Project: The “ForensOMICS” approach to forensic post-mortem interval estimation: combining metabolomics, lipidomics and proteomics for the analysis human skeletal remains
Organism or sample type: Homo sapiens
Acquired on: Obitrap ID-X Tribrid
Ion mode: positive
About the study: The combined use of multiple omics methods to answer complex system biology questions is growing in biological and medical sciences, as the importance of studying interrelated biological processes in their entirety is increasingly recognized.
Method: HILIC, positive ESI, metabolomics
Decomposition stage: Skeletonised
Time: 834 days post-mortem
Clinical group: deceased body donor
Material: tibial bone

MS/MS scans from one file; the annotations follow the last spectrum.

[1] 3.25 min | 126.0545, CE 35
53.0383 / 106 <C4H5+ loss of C2H3NO2>, 54.0335 / 44 <C3H4N+ loss of C3H4O2>, 55.0175 / 19 <C3H3O+ loss of C3H5NO>, 55.0539 / 34 <C4H7+ loss of C2HNO2>, 56.0491 / 48 <C3H6N+ loss of C3H2O2>, 57.0332 / 16 <C3H5O+ loss of C3H3NO>, 68.0127 / 20 <C3H2NO+ loss of C3H6O>, 68.0491 / 16 <C4H6N+ loss of C2H2O2>, 68.9968 / 23 <C3HO2+ loss of C3H7N>, 70.0647 / 316 <C4H8N+ loss of C2O2>, 71.0123 / 70 <C3H3O2+ loss of C3H5N>, 80.0490 / 42 <C5H6N+ loss of CH2O2>, 81.0331 / 68 <C5H5O+ loss of CH3NO>, 96.0440 / 17 <C5H6NO+ loss of CH2O>, 98.0595 / 185 <C5H8NO+ loss of CO>, 108.0438 / 84 <C6H6NO+ loss of H2O>, 109.0279 / 23 <C6H5O2+ loss of NH3>, 126.0543 / 999 <C6H8NO2+ precursor>
[2] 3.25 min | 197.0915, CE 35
70.0647 / 323 <C4H8N+>, 98.0595 / 999 <C5H8NO+ loss of C4H5NO2>, 126.0544 / 223 <C6H8NO2+ loss of C3H5NO>
[3] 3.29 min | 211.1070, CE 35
70.0647 / 999 <C4H8N+>, 83.0488 / 67 <C5H7O+>, 98.0598 / 61 <C5H8NO+>, 112.0751 / 799 <C6H10NO+ loss of C4H5NO2>, 114.0546 / 57 <C5H8NO2+ loss of C5H7NO>, 123.0546 / 69 <C6H7N2O+ loss of C4H8O2>, 140.0699 / 478 <C7H10NO2+ loss of C3H5NO>, 144.0983 / 42, 193.1327 / 89, 211.1067 / 145 <C10H15N2O3+ precursor>
[4] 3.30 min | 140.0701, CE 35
70.0647 / 999 <C4H8N+ loss of C3H2O2>, 96.9047 / 62, 112.0751 / 107 <C6H10NO+ loss of CO>, 117.8740 / 49
[5] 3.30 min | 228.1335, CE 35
57.0832 / 44, 70.0647 / 999 <C4H8N+>, 112.0751 / 887 <C6H10NO+>, 112.9421 / 41, 140.0699 / 610 <C7H10NO2+ loss of C3H8N2O>, 151.8995 / 47, 211.1074 / 57 <C10H15N2O3+ loss of NH3>
[6] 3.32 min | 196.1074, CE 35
64.0091 / 88, 70.0647 / 999 <C4H8N+>, 125.1639 / 95, 183.8851 / 95, 196.1073 / 174 <C9H14N3O2+ precursor>
[7] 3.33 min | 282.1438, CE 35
70.0648 / 315 <C4H8N+>, 98.0595 / 999 <C5H8NO+>, 124.8853 / 88, 126.0544 / 422 <C6H8NO2+>, 138.8921 / 92, 197.1277 / 623 <C10H17N2O2+ loss of C3H3NO2>, 277.2720 / 85
[8] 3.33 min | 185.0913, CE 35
68.0490 / 306 <C4H6N+>, 70.0649 / 455 <C4H8N+>, 82.0646 / 898 <C5H8N+>, 86.0596 / 590 <C4H8NO+ loss of C4H5NO2>, 93.9205 / 201, 98.0596 / 338 <C5H8NO+ loss of C3H5NO2>, 114.0544 / 329 <C5H8NO2+ loss of C3H5NO>, 117.9793 / 257, 120.1040 / 209, 125.0703 / 287 <C6H9N2O+ loss of C2H4O2>, 128.0698 / 282 <C6H10NO2+ loss of C2H3NO>, 139.0860 / 616 <C7H11N2O+ loss of CH2O2>, 148.1843 / 217, 156.0678 / 263, 165.9184 / 230, 185.0913 / 999 <C8H13N2O3+ precursor>
[9] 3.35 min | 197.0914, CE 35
70.0647 / 345 <C4H8N+>, 98.0595 / 999 <C5H8NO+ loss of C4H5NO2>, 126.0543 / 204 <C6H8NO2+ loss of C3H5NO>
[10] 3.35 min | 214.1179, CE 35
70.0647 / 299 <C4H8N+>, 71.0435 / 32, 71.0460 / 36, 71.0681 / 39, 84.0803 / 140 <C5H10N+>, 98.0595 / 999 <C5H8NO+>, 126.0543 / 334 <C6H8NO2+ loss of C3H8N2O>, 129.1015 / 118 <C6H13N2O+ loss of C3H3NO2>, 169.0964 / 143 <C8H13N2O2+ loss of CH3NO>, 174.1060 / 33, 183.9171 / 31
[11] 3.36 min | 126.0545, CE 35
53.0382 / 85 <C4H5+ loss of C2H3NO2>, 54.0335 / 31 <C3H4N+ loss of C3H4O2>, 55.0539 / 26 <C4H7+ loss of C2HNO2>, 56.0491 / 46 <C3H6N+ loss of C3H2O2>, 56.0505 / 8, 57.0332 / 14 <C3H5O+ loss of C3H3NO>, 58.0648 / 10, 68.9967 / 19 <C3HO2+ loss of C3H7N>, 69.9995 / 9, 70.0647 / 92 <C4H8N+ loss of C2O2>, 71.0123 / 69 <C3H3O2+ loss of C3H5N>, 80.0490 / 39 <C5H6N+ loss of CH2O2>, 81.0330 / 84 <C5H5O+ loss of CH3NO>, 84.0551 / 10, 98.0595 / 72 <C5H8NO+ loss of CO>, 108.0438 / 54 <C6H6NO+ loss of H2O>, 109.0278 / 42 <C6H5O2+ loss of NH3>, 126.0543 / 999 <C6H8NO2+ precursor>
[12] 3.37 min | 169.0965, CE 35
70.0647 / 626 <C4H8N+ loss of C4H5NO2>, 81.0695 / 93 <C6H9+ loss of C2H4N2O2>, 98.0595 / 959 <C5H8NO+ loss of C3H5NO>, 134.9216 / 103, 139.0859 / 999 <C7H11N2O+ loss of CH2O>, 141.1013 / 119 <C7H13N2O+ loss of CO>, 149.1173 / 103, 169.0965 / 121 <C8H13N2O2+ precursor>

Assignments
1 (126.0545): The ion is C6H8NO2+. Estimated probability 1.00.
2 (197.0915): The ion is C9H13N2O3+.
Possible structures for C9H14N2O4 [M+H-H2O]+ (probability): 2-[[2-(2-oxopyrrolidin-1-yl)acetyl]amino]propanoic acid, CC(NC(=O)CN1CCCC1=O)C(=O)O, p=0.23; other, p=0.77
3 (211.1070): The ion is C10H15N2O3+. Likely class: Carboxylic acids and derivatives.
Possible structures for C10H16N2O4 [M+H-H2O]+ (probability): CC(=O)N1CCCC1C(=O)NC(C)C(=O)O (in silico), p=0.15; other, p=0.85
4 (140.0701): The ion is C7H10NO2+. May be an in-source fragment.
5 (228.1335): C10H18N3O3+; most likely C10H17N3O3 as [M+H]+. No structure assigned. Likely class: Carboxylic acids and derivatives. Estimated probability 0.98.
Possible structures for C10H17N3O3 [M+H]+ (probability): CC(=O)N1CCCC1C(=O)NC(C)C(N)=O (in silico), p=0.16; other, p=0.84
6 (196.1074): The ion is C9H14N3O2+.
7 (282.1438): Best ion formula, uncertain: C13H20N3O4+. Estimated probability 0.71.
8 (185.0913): The ion is C8H13N2O3+. Likely class: Carboxylic acids and derivatives.
Possible structures for C8H12N2O3 [M+H]+ (probability): 1-(2-cyanoethyl)-1-oxidopyrrolidin-1-ium-2-carboxylic acid, N#CCC[N+]1([O-])CCCC1C(=O)O, p=0.14; other, p=0.86
9 (197.0914): The ion is C9H13N2O3+.
Possible structures for C9H14N2O4 [M+H-H2O]+ (probability): 2-[[2-(2-oxopyrrolidin-1-yl)acetyl]amino]propanoic acid, CC(NC(=O)CN1CCCC1=O)C(=O)O, p=0.23; other, p=0.77
10 (214.1179): C9H16N3O3+; most likely C9H15N3O3 as [M+H]+. No structure assigned. Likely class: Carboxylic acids and derivatives.
Possible structures for C9H15N3O3 [M+H]+ (probability): CC(NC(=O)C1CCCN1C=O)C(N)=O (in silico), p=0.13; 2-[[2-(2-oxopyrrolidin-1-yl)acetyl]amino]propanamide, CC(NC(=O)CN1CCCC1=O)C(N)=O, p=0.08; other, p=0.79
11 (126.0545): The ion is C6H8NO2+. Estimated probability 1.00.
12 (169.0965): The ion is C8H13N2O2+.
